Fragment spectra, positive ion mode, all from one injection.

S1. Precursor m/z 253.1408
67.0544 7 C5H7+
69.0339 8 C4H5O+
81.0700 8 C6H9+
95.0854 11 C7H11+
107.0857 7 C8H11+
121.1017 7 C9H13+
149.1336 7
183.1181 8
196.0606 9
253.1403 100 C12H22NaO4+ precursor
Annotation?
Composition C12H22NaO4+; not identified further. Another ion of the same compound would help confirm this. Confidence 0.94. Retention 302 s.

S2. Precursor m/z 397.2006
81.0699 17 C6H9+
95.0853 8 C7H11+
105.0700 5 C8H9+
109.1013 14 C8H13+
119.0854 100 C9H11+
145.1013 6 C11H13+
147.1169 6 C11H15+
159.1169 14 C12H15+
253.1944 7 C19H25+
379.3058 6
Which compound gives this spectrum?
Composition C24H29O5+; not identified further. Confidence 0.94. Retention 335 s.

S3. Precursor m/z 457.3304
95.0854 68 C7H11+
109.1011 53 C8H13+
119.0854 60 C9H11+
121.1011 68 C9H13+
149.1323 52 C11H17+
175.1479 56 C13H19+
177.1637 71 C13H21+
187.1479 54 C14H19+
189.1637 100 C14H21+
203.1792 60 C15H23+
Annotation?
Composition C29H45O4+; not identified further. Confidence 0.99. Retention 281 s.

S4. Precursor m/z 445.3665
69.0702 24 C5H9+
81.0701 9 C6H9+
83.0856 11 C6H11+
95.0857 7 C7H11+
97.1013 7 C7H13+
111.1168 6 C8H15+
149.0961 23 C10H13O+
165.0906 100 C10H13O2+
173.1023 5
191.1060 8 C12H15O2+
Annotation?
Composition C29H49O3+; not identified further. Likely class: Prenol lipids. Confidence 1.00. Retention 485 s.

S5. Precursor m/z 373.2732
95.0854 26 C7H11+
107.0854 24 C8H11+
109.1012 37 C8H13+
121.1008 52 C9H13+
159.1170 28 C12H15+
173.1323 24 C13H17+
228.0472 52
337.2312 58
355.2630 100 C24H35O2+
373.2742 40 C24H37O3+ precursor
Which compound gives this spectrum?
Composition C24H37O3+; not identified further. Confidence 1.00. Retention 319 s.

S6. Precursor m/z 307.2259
81.0700 41 C6H9+
95.0491 53 C6H7O+
95.0853 46 C7H11+
107.0855 24 C8H11+
109.1012 22 C8H13+
133.1012 21 C10H13+
151.1118 50 C10H15O+
163.1117 24 C11H15O+
275.2004 55 C18H27O2+
307.2268 100 C19H31O3+ precursor
What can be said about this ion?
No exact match. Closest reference: FA 18:3;O2 ([M+H-H2O]+ 293.2111), shifted by +14.0157 (+CH2). (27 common, 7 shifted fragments) That gives C19H31O3+. Reads as one more CH2 (methylated form or homolog). The link is tentative. Retention 418 s.

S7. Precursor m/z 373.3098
81.0700 62 C6H9+
95.0856 62 C7H11+
107.0853 38 C8H11+
109.1011 50 C8H13+
121.1011 56 C9H13+
135.1167 89 C10H15+
147.1168 36 C11H15+
149.1324 76 C11H17+
163.1489 30 C12H19+
373.3094 100 C25H41O2+ precursor
What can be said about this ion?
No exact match. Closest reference: Lithocholic acid, CC(CCC(=O)O)C1CCC2C3CCC4CC(O)CCC4(C)C3CCC12C ([M+H-H2O]+ 359.2945), shifted by +14.0157 (+CH2). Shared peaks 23, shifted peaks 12. Ion formula C25H41O2+. Reads as one more CH2 (methylated form or homolog). Retention 479 s.

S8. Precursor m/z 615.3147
148.0732 26 C7H11NNaO+
155.9745 4
202.0836 100 C10H13NNaO2+
223.0829 5 C9H11N4O3+
315.1665 83
315.2003 6 C12H28N4NaO4+
316.1733 7 C13H27NNaO6+
327.1682 37 C17H24N2NaO3+
526.6809 5
What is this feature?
Likely formula C33H44N4O6 ([M+Na]+, ion C33H44N4NaO6+). Confidence 0.96. Retention 398 s.
Candidates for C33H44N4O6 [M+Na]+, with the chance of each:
- C=CC1=C(C)C(Cc2[nH]c(CC3=C(CCC(=O)O)C(C)C(=CC4NC(=O)C(C)C4CC)N3)c(CCC(=O)O)c2C)NC1=O, p=14%
- something else, p=86%

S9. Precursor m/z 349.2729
69.0701 4 C5H9+
93.0697 3 C7H9+
95.0850 4 C7H11+
107.0855 4 C8H11+
121.1013 3 C9H13+
123.0805 26 C8H11O+
179.1430 19 C12H19O+
293.2097 19 C18H29O3+
331.2611 4
349.2728 100 C22H37O3+ precursor
What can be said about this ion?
Composition C22H37O3+; not identified further. Confidence 0.99. Retention 422 s.

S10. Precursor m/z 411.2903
81.0699 88 C6H9+
95.0854 100 C7H11+
107.0855 94 C8H11+
109.1014 99 C8H13+
118.0862 85
121.1012 70 C9H13+
133.1011 69 C10H13+
159.1165 86 C12H15+
161.1327 84 C12H17+
393.2727 75
What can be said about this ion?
Composition C27H39O3+; not identified further. Confidence 1.00. Retention 282 s.
Candidates, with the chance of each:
- CC(=O)OC1CC2C3(C)CCCC(C)(C)C3CCC2(C)C2CC=C(C=O)C(C=O)C12C as [M+H-H2O]+, p=7%
- CC(C=CC(O)C(C)(C)C(=O)O)C1CCC2C(=CC=C3CC(O)CC(O)C3)CCCC21C as [M+H-2H2O]+, p=4%
- CC(=O)OC1CCC2(C)C3CCC4(C)C(CC5CCCCC54C(C)=O)C3CC3OC32C1 as [M+H-H2O]+, p=3%
- something else, p=86%

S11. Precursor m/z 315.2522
67.0546 40 C5H7+
81.0700 90 C6H9+
83.0856 17 C6H11+
95.0855 100 C7H11+
109.1011 76 C8H13+
121.1011 32 C9H13+
123.1169 32 C9H15+
147.1166 20 C11H15+
161.1327 19 C12H17+
279.2318 47 C18H31O2+
Which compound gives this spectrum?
Likely formula C18H34O4 ([M+H]+, ion C18H35O4+). Confidence 0.84. Retention 322 s.

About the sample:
Species: Mus musculus
Instrument: Q Exactive
Sample metadata: sleep: sleep deprivation; treatment: MV; extract: methanol-water (1:1); strain: C57BL/6N; time: post stress; latitude and longitude as deposited: 42.06 N, 87.67 W; material: stool; method: C18 reverse phase, positive mode, Q Exactive
Study: ONR Primary - Stool
Keywords: sleep, GNPS, ONR, Stool, Metabolomics
